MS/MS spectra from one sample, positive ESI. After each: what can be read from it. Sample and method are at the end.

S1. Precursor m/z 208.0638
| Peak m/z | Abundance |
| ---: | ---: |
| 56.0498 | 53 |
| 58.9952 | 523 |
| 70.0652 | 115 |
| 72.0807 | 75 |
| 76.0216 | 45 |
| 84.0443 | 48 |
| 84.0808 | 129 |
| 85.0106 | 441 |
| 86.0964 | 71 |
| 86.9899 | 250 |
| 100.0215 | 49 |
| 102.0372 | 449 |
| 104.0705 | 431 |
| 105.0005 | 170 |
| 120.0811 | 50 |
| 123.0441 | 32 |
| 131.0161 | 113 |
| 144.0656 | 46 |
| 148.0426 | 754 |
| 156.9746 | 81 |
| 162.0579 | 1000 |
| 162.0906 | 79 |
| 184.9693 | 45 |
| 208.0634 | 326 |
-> Ion C7H14NO4S+, likely [M+H]+ of C7H13NO4S; structure open. Class: Carboxylic acids and derivatives. Confidence 0.99. Observed at 0.4 min.
Peak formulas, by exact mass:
- 208.0634 C7H14NO4S+ (precursor)
- 162.0579 C6H12NO2S+ loss of CH2O2
- 148.0426 C5H10NO2S+ loss of C2H4O2
- 144.0656 C6H10NO3+ loss of CH4OS
- 131.0161 C5H7O2S+ loss of C2H7NO2
- 105.0005 C3H5O2S+ loss of C4H9NO2
- 104.0705 C4H10NO2+ loss of C3H4O2S
- 102.0372 C4H8NS+ loss of C3H6O4
- 100.0215 C4H6NS+ loss of C3H8O4
- 86.9899 C3H3OS+ loss of C4H11NO3
- 86.0964 C5H12N+ loss of C2H2O4S
- 85.0106 C4H5S+ loss of C3H9NO4
- 84.0808 C5H10N+ loss of C2H4O4S
- 84.0443 C4H6NO+ loss of C3H8O3S
- 76.0216 C2H6NS+ loss of C5H8O4
- 72.0807 C4H10N+ loss of C3H4O4S
- 70.0652 C4H8N+ loss of C3H6O4S
- 58.9952 C2H3S+ loss of C5H11NO4
- 56.0498 C3H6N+ loss of C4H8O4S
Candidates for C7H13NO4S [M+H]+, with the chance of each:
- 0.21 CC(CC(=O)O)NC(CS)C(=O)O (in silico)
- 0.03 COC(=O)C(C)NC(CS)C(=O)O (in silico)
- 0.76 none of these

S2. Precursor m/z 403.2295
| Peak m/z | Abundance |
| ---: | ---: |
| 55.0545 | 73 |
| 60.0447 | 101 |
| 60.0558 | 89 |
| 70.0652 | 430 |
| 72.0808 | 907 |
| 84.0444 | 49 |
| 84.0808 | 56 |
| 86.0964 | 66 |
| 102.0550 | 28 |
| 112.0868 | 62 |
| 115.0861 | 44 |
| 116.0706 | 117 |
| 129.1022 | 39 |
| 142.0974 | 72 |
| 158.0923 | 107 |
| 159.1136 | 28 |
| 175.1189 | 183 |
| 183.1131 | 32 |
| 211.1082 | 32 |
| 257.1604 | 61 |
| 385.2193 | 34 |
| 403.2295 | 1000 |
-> Ion C16H31N6O6+, likely [M+H]+ of C16H30N6O6; structure open. Class: Polypeptides. Confidence 0.99. Observed at 0.8 min.
Peak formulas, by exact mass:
- 403.2295 C16H31N6O6+ (precursor)
- 257.1604 C11H21N4O3+ loss of C5H10N2O3
- 175.1189 C6H15N4O2+
- 158.0923 C6H12N3O2+
- 142.0974 C6H12N3O+
- 129.1022 C6H13N2O+
- 116.0706 C5H10NO2+
- 115.0861 C5H11N2O+
- 112.0868 C5H10N3+
- 86.0964 C5H12N+
- 84.0808 C5H10N+
- 84.0444 C4H6NO+
- 72.0808 C4H10N+
- 70.0652 C4H8N+
- 60.0447 C2H6NO+
- 55.0545 C4H7+

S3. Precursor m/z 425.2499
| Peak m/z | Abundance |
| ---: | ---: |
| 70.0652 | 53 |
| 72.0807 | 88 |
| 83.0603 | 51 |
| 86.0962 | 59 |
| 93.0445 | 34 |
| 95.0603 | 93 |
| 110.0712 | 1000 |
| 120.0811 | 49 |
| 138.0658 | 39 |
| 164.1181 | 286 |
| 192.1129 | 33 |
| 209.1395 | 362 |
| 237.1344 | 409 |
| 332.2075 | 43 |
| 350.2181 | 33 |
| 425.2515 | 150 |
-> Ion C19H33N6O5+, likely [M+H]+ of C19H32N6O5; structure open. Class: Polypeptides. Confidence 1.00. Observed at 1.1 min.
Peak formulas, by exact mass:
- 425.2515 C19H33N6O5+ (precursor)
- 332.2075 C17H26N5O2+ loss of C2H7NO3
- 237.1344 C11H17N4O2+ loss of C8H16N2O3
- 209.1395 C10H17N4O+
- 164.1181 C9H14N3+
- 120.0811 C8H10N+
- 110.0712 C5H8N3+
- 95.0603 C5H7N2+
- 86.0962 C5H12N+
- 83.0603 C4H7N2+
- 72.0807 C4H10N+
- 70.0652 C4H8N+
Candidates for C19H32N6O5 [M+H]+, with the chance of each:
- 0.14 CC(C)CC(NC(=O)C(NC(=O)C(N)Cc1cnc[nH]1)C(C)C)C(=O)NCC(=O)O (in silico)
- 0.05 CCC(C)C(NC(=O)C(NC(=O)C(N)Cc1cnc[nH]1)C(C)C)C(=O)NCC(=O)O (in silico)
- 0.81 none of these

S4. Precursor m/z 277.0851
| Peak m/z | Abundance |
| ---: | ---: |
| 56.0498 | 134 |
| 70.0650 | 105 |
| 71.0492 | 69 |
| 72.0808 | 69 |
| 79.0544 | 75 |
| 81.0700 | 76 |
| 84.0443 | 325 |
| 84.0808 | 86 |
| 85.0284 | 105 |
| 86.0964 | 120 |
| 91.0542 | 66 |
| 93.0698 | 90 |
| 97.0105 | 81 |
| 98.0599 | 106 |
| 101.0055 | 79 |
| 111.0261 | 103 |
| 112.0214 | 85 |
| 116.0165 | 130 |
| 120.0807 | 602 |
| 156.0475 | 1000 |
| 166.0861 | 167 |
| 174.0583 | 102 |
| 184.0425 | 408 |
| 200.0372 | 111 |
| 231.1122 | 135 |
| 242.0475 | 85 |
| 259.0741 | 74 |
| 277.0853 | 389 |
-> C10H17N2O5S+ fits the precursor and fragments; [M+H]+ of C10H16N2O5S. Structure not assigned. Observed at 1.0 min.
Peak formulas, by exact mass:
- 277.0853 C10H17N2O5S+ (precursor)
- 259.0741 C10H15N2O4S+ loss of H2O
- 242.0475 C10H12NO4S+ loss of H2O + NH3
- 200.0372 C8H10NO3S+ loss of C2H7NO2
- 184.0425 C8H10NO2S+ loss of C2H7NO3
- 174.0583 C7H12NO2S+ loss of C3H5NO3
- 166.0861 C9H12NO2+ loss of CH5NO3S
- 156.0475 C7H10NOS+ loss of C3H7NO4
- 120.0807 C8H10N+ loss of C2H7NO5S
- 116.0165 C4H6NOS+ loss of C6H11NO4
- 112.0214 C5H6NS+ loss of C5H11NO5
- 111.0261 C6H7S+ loss of C4H10N2O5
- 101.0055 C4H5OS+ loss of C6H12N2O4
- 98.0599 C5H8NO+ loss of C5H9NO4S
- 97.0105 C5H5S+ loss of C5H12N2O5
- 93.0698 C7H9+ loss of C3H8N2O5S
- 91.0542 C7H7+ loss of C3H10N2O5S
- 86.0964 C5H12N+ loss of C5H5NO5S
- 85.0284 C4H5O2+ loss of C6H12N2O3S
- 84.0808 C5H10N+ loss of C5H7NO5S
- 84.0443 C4H6NO+ loss of C6H11NO4S
- 81.0700 C6H9+ loss of C4H8N2O5S
- 79.0544 C6H7+ loss of C4H10N2O5S
- 72.0808 C4H10N+
- 71.0492 C4H7O+
- 70.0650 C4H8N+
- 56.0498 C3H6N+

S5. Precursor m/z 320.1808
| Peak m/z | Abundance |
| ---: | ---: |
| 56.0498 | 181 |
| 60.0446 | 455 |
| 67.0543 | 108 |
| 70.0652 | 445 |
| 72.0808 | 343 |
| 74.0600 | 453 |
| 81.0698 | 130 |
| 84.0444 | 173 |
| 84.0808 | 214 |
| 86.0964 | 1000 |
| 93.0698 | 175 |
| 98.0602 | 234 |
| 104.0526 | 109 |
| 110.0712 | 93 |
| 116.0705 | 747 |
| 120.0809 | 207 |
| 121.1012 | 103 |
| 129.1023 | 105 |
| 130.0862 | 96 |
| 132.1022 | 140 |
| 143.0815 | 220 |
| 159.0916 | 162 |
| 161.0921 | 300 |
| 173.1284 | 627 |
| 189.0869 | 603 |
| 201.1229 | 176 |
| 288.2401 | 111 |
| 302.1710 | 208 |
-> Ion C13H26N3O6+, likely [M+H]+ of C13H25N3O6; structure open. Class: Carboxylic acids and derivatives. Confidence 0.95. Observed at 0.7 min.
Peak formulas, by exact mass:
- 302.1710 C13H24N3O5+ loss of H2O
- 201.1229 C9H17N2O3+ loss of C4H9NO3
- 189.0869 C7H13N2O4+ loss of C6H13NO2
- 173.1284 C8H17N2O2+ loss of C5H9NO4
- 161.0921 C6H13N2O3+ loss of C7H13NO3
- 159.0916 C10H11N2+ loss of C3H15NO6
- 143.0815 C6H11N2O2+ loss of C7H15NO4
- 132.1022 C6H14NO2+ loss of C7H12N2O4
- 130.0862 C6H12NO2+ loss of C7H14N2O4
- 129.1023 C6H13N2O+ loss of C7H13NO5
- 121.1012 C9H13+ loss of C4H13N3O6
- 120.0809 C8H10N+
- 116.0705 C5H10NO2+
- 110.0712 C5H8N3+
- 98.0602 C5H8NO+
- 93.0698 C7H9+
- 86.0964 C5H12N+
- 84.0808 C5H10N+
- 84.0444 C4H6NO+
- 81.0698 C6H9+
- 74.0600 C3H8NO+
- 72.0808 C4H10N+
- 70.0652 C4H8N+
- 67.0543 C5H7+
- 60.0446 C2H6NO+
- 56.0498 C3H6N+
Candidates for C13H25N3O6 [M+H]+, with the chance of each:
- 0.11 Ser-Thr-Ile, CCC(C)C(NC(=O)C(NC(=O)C(N)CO)C(C)O)C(=O)O
- 0.09 Ser-Thr-Leu, CC(C)CC(NC(=O)C(NC(=O)C(N)CO)C(C)O)C(=O)O
- 0.80 none of these

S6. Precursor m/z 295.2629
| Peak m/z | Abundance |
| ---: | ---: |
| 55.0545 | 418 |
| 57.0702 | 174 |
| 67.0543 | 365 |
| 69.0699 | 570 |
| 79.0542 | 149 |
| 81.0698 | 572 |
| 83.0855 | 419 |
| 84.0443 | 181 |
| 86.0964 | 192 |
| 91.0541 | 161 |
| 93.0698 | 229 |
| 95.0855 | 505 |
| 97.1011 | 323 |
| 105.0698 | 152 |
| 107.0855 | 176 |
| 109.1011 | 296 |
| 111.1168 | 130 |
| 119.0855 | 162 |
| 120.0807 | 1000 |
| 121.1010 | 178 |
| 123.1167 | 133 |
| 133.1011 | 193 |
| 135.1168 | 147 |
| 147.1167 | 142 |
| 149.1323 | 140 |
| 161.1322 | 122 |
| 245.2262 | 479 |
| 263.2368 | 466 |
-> Unknown. Observed at 0.8 min.

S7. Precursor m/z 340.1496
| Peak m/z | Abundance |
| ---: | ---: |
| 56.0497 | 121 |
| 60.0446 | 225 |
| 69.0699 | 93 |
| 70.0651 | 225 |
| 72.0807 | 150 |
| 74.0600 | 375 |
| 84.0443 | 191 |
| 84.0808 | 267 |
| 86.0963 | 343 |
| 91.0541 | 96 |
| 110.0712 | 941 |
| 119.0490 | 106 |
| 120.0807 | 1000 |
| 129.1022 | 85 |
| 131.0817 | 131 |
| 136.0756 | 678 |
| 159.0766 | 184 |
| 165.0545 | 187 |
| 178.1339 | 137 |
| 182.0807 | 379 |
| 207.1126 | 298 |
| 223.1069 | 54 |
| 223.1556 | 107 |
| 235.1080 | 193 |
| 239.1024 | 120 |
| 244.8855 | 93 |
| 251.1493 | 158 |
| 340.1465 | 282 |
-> Ion C15H22N3O6+, likely [M+H]+ of C15H21N3O6; structure open. Confidence 0.98. Observed at 0.8 min.
Peak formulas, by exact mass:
- 340.1465 C15H22N3O6+ (precursor)
- 239.1024 C11H15N2O4+ loss of C4H7NO2
- 235.1080 C12H15N2O3+ loss of C3H7NO3
- 223.1556 C13H21NO2+•
- 223.1069 C11H15N2O3+ loss of C4H7NO3
- 207.1126 C11H15N2O2+ loss of C4H7NO4
- 182.0807 C9H12NO3+ loss of C6H10N2O3
- 178.1339 C10H16N3+ loss of C5H6O6
- 165.0545 C9H9O3+ loss of C6H13N3O3
- 159.0766 C6H11N2O3+ loss of C9H11NO3
- 136.0756 C8H10NO+
- 131.0817 C5H11N2O2+
- 129.1022 C6H13N2O+
- 120.0807 C8H10N+
- 119.0490 C8H7O+
- 110.0712 C5H8N3+
- 91.0541 C7H7+
- 86.0963 C5H12N+
- 84.0808 C5H10N+
- 84.0443 C4H6NO+
- 74.0600 C3H8NO+
- 72.0807 C4H10N+
- 70.0651 C4H8N+
- 69.0699 C5H9+
- 60.0446 C2H6NO+
- 56.0497 C3H6N+
Candidates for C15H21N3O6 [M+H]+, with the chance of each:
- 0.15 Ser-Ala-Tyr, CC(NC(=O)C(N)CO)C(=O)NC(Cc1ccc(O)cc1)C(=O)O
- 0.85 none of these

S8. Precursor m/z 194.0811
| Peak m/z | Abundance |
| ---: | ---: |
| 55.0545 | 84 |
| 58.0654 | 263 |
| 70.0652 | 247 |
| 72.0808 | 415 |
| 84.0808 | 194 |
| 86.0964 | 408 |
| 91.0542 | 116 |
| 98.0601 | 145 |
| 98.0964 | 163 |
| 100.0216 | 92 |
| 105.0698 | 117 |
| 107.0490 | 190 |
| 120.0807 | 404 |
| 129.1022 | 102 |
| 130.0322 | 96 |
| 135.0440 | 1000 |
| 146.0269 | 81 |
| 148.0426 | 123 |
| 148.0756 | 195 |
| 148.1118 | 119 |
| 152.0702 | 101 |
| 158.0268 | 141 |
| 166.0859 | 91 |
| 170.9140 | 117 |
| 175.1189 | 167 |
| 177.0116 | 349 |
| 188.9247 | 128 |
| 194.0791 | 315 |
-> Ion C10H12NO3+, likely [M+H]+ of C10H11NO3; structure open. Confidence 0.82. Observed at 0.6 min.
Peak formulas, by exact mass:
- 194.0791 C10H12NO3+ (precursor)
- 166.0859 C9H12NO2+ loss of CO
- 152.0702 C8H10NO2+ loss of C2H2O
- 148.0756 C9H10NO+ loss of CH2O2
- 135.0440 C8H7O2+ loss of C2H5NO
- 120.0807 C8H10N+ loss of C2H2O3
- 107.0490 C7H7O+ loss of C3H5NO2
- 105.0698 C8H9+ loss of C2H3NO3
- 98.0601 C5H8NO+ loss of C5H4O2
- 91.0542 C7H7+ loss of C3H5NO3
- 70.0652 C4H8N+ loss of C6H4O3
- 58.0654 C3H8N+ loss of C7H4O3
- 55.0545 C4H7+ loss of C6H5NO3
Candidates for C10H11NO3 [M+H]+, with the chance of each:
- 0.36 N-acetyl-alpha-phenylglycine, CC(=O)NC(C(=O)O)c1ccccc1
- 0.05 N-[(E)-2-(2,5-dihydroxyphenyl)ethenyl]-N-methylformamide, CN(C=O)C=Cc1cc(O)ccc1O
- 0.59 none of these

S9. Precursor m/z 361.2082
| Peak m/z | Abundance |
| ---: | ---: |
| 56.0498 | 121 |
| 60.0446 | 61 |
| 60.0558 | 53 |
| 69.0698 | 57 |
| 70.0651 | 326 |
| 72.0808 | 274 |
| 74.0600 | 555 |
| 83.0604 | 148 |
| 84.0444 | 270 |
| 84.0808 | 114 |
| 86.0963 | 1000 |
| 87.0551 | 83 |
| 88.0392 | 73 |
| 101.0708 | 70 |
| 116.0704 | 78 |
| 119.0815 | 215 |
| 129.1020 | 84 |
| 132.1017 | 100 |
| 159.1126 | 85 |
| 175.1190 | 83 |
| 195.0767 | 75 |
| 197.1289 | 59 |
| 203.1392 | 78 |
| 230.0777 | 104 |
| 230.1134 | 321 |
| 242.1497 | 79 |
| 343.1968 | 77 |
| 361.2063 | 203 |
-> Ion C15H29N4O6+, likely [M+H]+ of C15H28N4O6; structure open. Confidence 0.97. Observed at 1.0 min.
Peak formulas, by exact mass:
- 361.2063 C15H29N4O6+ (precursor)
- 343.1968 C15H27N4O5+ loss of H2O
- 242.1497 C11H20N3O3+ loss of C4H9NO3
- 230.1134 C9H16N3O4+ loss of C6H13NO2
- 230.0777 C8H12N3O5+ loss of C7H17NO
- 203.1392 C9H19N2O3+ loss of C6H10N2O3
- 197.1289 C10H17N2O2+ loss of C5H12N2O4
- 195.0767 C9H11N2O3+ loss of C6H18N2O3
- 175.1190 C6H15N4O2+ loss of C9H14O4
- 159.1126 C7H15N2O2+
- 132.1017 C6H14NO2+
- 129.1020 C6H13N2O+
- 119.0815 C4H11N2O2+
- 116.0704 C5H10NO2+
- 101.0708 C4H9N2O+
- 88.0392 C3H6NO2+
- 87.0551 C3H7N2O+
- 86.0963 C5H12N+
- 84.0808 C5H10N+
- 84.0444 C4H6NO+
- 83.0604 C4H7N2+
- 74.0600 C3H8NO+
- 72.0808 C4H10N+
- 70.0651 C4H8N+
- 69.0698 C5H9+
- 60.0446 C2H6NO+
- 56.0498 C3H6N+

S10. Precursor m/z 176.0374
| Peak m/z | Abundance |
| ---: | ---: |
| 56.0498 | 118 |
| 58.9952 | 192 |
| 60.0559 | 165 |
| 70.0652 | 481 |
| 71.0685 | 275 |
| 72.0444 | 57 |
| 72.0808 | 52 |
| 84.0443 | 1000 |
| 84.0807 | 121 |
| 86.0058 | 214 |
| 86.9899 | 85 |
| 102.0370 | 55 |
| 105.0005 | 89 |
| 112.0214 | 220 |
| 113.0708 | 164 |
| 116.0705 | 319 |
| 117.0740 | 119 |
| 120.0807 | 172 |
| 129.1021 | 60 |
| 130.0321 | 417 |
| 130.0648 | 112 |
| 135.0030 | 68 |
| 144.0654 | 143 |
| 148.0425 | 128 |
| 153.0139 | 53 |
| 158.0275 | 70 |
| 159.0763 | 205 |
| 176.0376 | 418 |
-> Composition C6H10NO3S+; not identified further. Class: Carboxylic acids and derivatives. Confidence 0.99. Observed at 0.6 min.
Peak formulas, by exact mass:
- 176.0376 C6H10NO3S+ (precursor)
- 158.0275 C6H8NO2S+ loss of H2O
- 148.0425 C5H10NO2S+ loss of CO
- 144.0654 C6H10NO3+ loss of S
- 130.0321 C5H8NOS+ loss of CH2O2
- 116.0705 C5H10NO2+ loss of COS
- 112.0214 C5H6NS+ loss of CH2O2 + H2O
- 105.0005 C3H5O2S+ loss of C3H5NO
- 102.0370 C4H8NS+ loss of C2H2O3
- 86.9899 C3H3OS+ loss of C3H7NO2
- 86.0058 C3H4NS+ loss of C3H6O3
- 84.0807 C5H10N+ loss of CO3S
- 84.0443 C4H6NO+ loss of C2H4O2S
- 72.0808 C4H10N+ loss of C2O3S
- 72.0444 C3H6NO+ loss of C3H4O2S
- 70.0652 C4H8N+ loss of C2H2O3S
- 58.9952 C2H3S+ loss of C4H7NO3
- 56.0498 C3H6N+ loss of C3H4O3S
Candidates, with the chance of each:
- 0.13 2-acetyl-1,3-thiazolidine-4-carboxylic acid, CC(=O)C1NC(C(=O)O)CS1 as [M+H]+
- 0.03 Lactoylcysteine, CC(O)C(=O)NC(CS)C(=O)O as [M+H-H2O]+
- 0.84 none of these

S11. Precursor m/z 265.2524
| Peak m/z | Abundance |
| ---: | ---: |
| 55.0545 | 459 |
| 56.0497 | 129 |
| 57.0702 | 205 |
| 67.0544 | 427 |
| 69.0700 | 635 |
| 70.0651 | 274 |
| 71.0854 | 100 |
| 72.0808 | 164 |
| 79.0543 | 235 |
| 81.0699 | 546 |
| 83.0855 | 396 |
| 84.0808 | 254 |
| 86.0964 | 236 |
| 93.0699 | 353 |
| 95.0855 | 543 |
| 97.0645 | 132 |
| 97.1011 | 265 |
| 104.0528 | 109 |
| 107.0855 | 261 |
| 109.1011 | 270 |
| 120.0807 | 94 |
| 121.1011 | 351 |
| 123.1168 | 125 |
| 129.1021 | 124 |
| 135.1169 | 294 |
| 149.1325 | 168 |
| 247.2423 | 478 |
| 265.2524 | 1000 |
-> C18H34O2, seen as [M+H-H2O]+: FA 18:1. (fatty acid). Observed at 1.1 min.
Peak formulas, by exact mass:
- 265.2524 C18H33O+ (precursor)
- 247.2423 C18H31+ loss of H2O
- 149.1325 C11H17+ loss of C7H16O
- 135.1169 C10H15+ loss of C8H18O
- 123.1168 C9H15+ loss of C9H18O
- 121.1011 C9H13+ loss of C9H20O
- 109.1011 C8H13+ loss of C10H20O
- 107.0855 C8H11+ loss of C10H22O
- 97.1011 C7H13+ loss of C11H20O
- 97.0645 C6H9O+ loss of C12H24
- 95.0855 C7H11+ loss of C11H22O
- 93.0699 C7H9+ loss of C11H24O
- 83.0855 C6H11+ loss of C12H22O
- 81.0699 C6H9+ loss of C12H24O
- 79.0543 C6H7+ loss of C12H26O
- 71.0854 C5H11+ loss of C13H22O
- 69.0700 C5H9+ loss of C13H24O
- 67.0544 C5H7+ loss of C13H26O
- 57.0702 C4H9+
- 55.0545 C4H7+

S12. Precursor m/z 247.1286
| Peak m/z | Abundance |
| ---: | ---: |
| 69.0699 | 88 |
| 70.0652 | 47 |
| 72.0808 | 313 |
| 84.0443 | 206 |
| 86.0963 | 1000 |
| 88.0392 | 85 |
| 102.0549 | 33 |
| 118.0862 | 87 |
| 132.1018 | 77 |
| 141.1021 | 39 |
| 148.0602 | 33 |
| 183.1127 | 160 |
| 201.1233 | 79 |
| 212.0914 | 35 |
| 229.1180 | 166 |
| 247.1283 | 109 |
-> Ion C10H19N2O5+, likely [M+H]+ of C10H18N2O5; structure open. Class: Carboxylic acids and derivatives. Confidence 0.97. Observed at 0.5 min.
Peak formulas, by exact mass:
- 247.1283 C10H19N2O5+ (precursor)
- 229.1180 C10H17N2O4+ loss of H2O
- 201.1233 C9H17N2O3+ loss of CH2O2
- 183.1127 C9H15N2O2+ loss of CH2O2 + H2O
- 132.1018 C6H14NO2+ loss of C4H5NO3
- 118.0862 C5H12NO2+ loss of C5H7NO3
- 88.0392 C3H6NO2+ loss of C7H13NO3
- 86.0963 C5H12N+ loss of C5H7NO5
- 84.0443 C4H6NO+ loss of C6H13NO4
- 72.0808 C4H10N+ loss of C6H9NO5
- 70.0652 C4H8N+ loss of C6H11NO5
- 69.0699 C5H9+ loss of C5H10N2O5
Candidates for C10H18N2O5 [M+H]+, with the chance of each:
- 0.14 Ile-Asp, CCC(C)C(N)C(=O)NC(CC(=O)O)C(=O)O
- 0.12 Leu-Asp, CC(C)CC(N)C(=O)NC(CC(=O)O)C(=O)O
- 0.03 Asp-Ile, CCC(C)C(NC(=O)C(N)CC(=O)O)C(=O)O
- 0.71 none of these

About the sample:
Organism: Mus musculus
Instrument: Q Exactive
Stomach position: right
Method: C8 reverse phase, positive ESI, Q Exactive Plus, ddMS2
Health: uninfected
Material: stomach tissue
Time: 89 days
Project: Mice GIMap Stomach Positive
